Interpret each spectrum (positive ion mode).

{"Id": "S1", "Z": "1+", "PrecursorMz": 840.5897, "peaks": [[81.070, 15, "C6H9+"], [83.086, 15, "C6H11+"], [85.101, 21, "C6H13+"], [91.904, 6], [95.086, 27, "C7H11+"], [97.101, 13, "C7H13+"], [109.101, 12, "C8H13+"], [123.117, 11, "C9H15+"], [127.039, 7, "C6H7O3+"], [191.000, 7], [239.237, 12, "C16H31O+"], [267.266, 6], [312.804, 6], [313.274, 100, "C19H37O3+"], [327.291, 6, "C20H39O3+"], [341.306, 84, "C21H41O3+"], [539.289, 9, "C25H47O10S+"], [567.323, 10], [579.534, 66, "C37H71O4+"]]}
Result: sulfoquinovosyldiacylglycerol; SQDG 16:0_18:0; C43H82O12S; [M+NH4]+. Retention time: 477 s.

{"Id": "S2", "Z": "1+", "PrecursorMz": 372.3844, "peaks": [[81.070, 8, "C6H9+"], [83.086, 8, "C6H11+"], [90.977, 6], [95.086, 12, "C7H11+"], [97.101, 8, "C7H13+"], [109.101, 6, "C8H13+"], [310.347, 4], [324.364, 24, "C22H46N+ (loss of CH4O2)"], [336.363, 14, "C23H46N+ (loss of 2 H2O)"], [354.374, 100, "C23H48NO+ (loss of H2O)"], [372.386, 44, "C23H50NO2+ precursor"]]}
Result: Likely formula C23H49NO2 ([M+H]+, ion C23H50NO2+). Estimated probability 0.98. Retention time: 489 s.

{"Id": "S3", "Z": "1+", "PrecursorMz": 589.4839, "peaks": [[79.054, 12, "C6H7+"], [81.070, 36, "C6H9+"], [83.086, 15, "C6H11+"], [91.054, 7, "C7H7+"], [93.070, 21, "C7H9+"], [95.086, 34, "C7H11+"], [97.065, 7, "C6H9O+"], [97.101, 13, "C7H13+"], [105.070, 11, "C8H9+"], [107.086, 20, "C8H11+"], [109.102, 22, "C8H13+"], [111.081, 6, "C7H11O+"], [119.085, 10, "C9H11+"], [121.101, 31, "C9H13+"], [123.117, 11, "C9H15+"], [133.102, 10, "C10H13+"], [135.117, 22, "C10H15+"], [137.132, 6, "C10H17+"], [145.101, 9, "C11H13+"], [147.117, 8, "C11H15+"], [149.133, 14, "C11H17+"], [159.117, 7, "C12H15+"], [161.132, 8, "C12H17+"], [163.148, 19, "C12H19+"], [175.148, 7, "C13H19+"], [177.164, 12, "C13H21+"], [191.179, 5], [219.211, 6, "C16H27+"], [233.227, 6, "C17H29+"], [243.210, 20], [261.223, 22, "C18H29O+"], [311.259, 100, "C19H35O3+"], [335.258, 17, "C21H35O3+"], [497.436, 6, "C34H57O2+ (loss of C3H8O3)"], [571.473, 14, "C37H63O4+ (loss of H2O)"], [589.487, 33, "C37H65O5+ precursor"]]}
Result: Likely formula C37H64O5 ([M+H]+, ion C37H65O5+). Likely class: Glycerolipids. Estimated probability 0.93. Retention time: 495 s.

{"Id": "S4", "Z": "1+", "PrecursorMz": 840.5928, "peaks": [[81.070, 13, "C6H9+"], [83.086, 16, "C6H11+"], [85.102, 10, "C6H13+"], [95.086, 25, "C7H11+"], [97.101, 7, "C7H13+"], [109.028, 7, "C6H5O2+"], [109.101, 17, "C8H13+"], [123.117, 9, "C9H15+"], [130.953, 6], [147.043, 5], [239.237, 10, "C16H31O+"], [267.269, 9, "C18H35O+"], [313.274, 100, "C19H37O3+"], [341.305, 81, "C21H41O3+"], [567.315, 12], [579.534, 76, "C37H71O4+"], [614.486, 7], [697.479, 8]]}
Result: [M+NH4]+ of SQDG 34:0, C43H82O12S. Estimated probability 0.92. Retention time: 459 s.

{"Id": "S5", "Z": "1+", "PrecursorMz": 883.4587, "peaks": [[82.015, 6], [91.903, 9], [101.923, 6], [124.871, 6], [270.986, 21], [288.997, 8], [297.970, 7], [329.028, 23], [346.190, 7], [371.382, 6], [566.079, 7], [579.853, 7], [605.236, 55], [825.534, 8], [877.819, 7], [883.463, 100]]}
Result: No confident match or formula. Retention time: 488 s.

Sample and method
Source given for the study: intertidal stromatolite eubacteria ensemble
MS platform: Q Exactive
Preparation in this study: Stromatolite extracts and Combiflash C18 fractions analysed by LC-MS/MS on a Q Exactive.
Sample metadata: setting: intertidal pool
Dataset: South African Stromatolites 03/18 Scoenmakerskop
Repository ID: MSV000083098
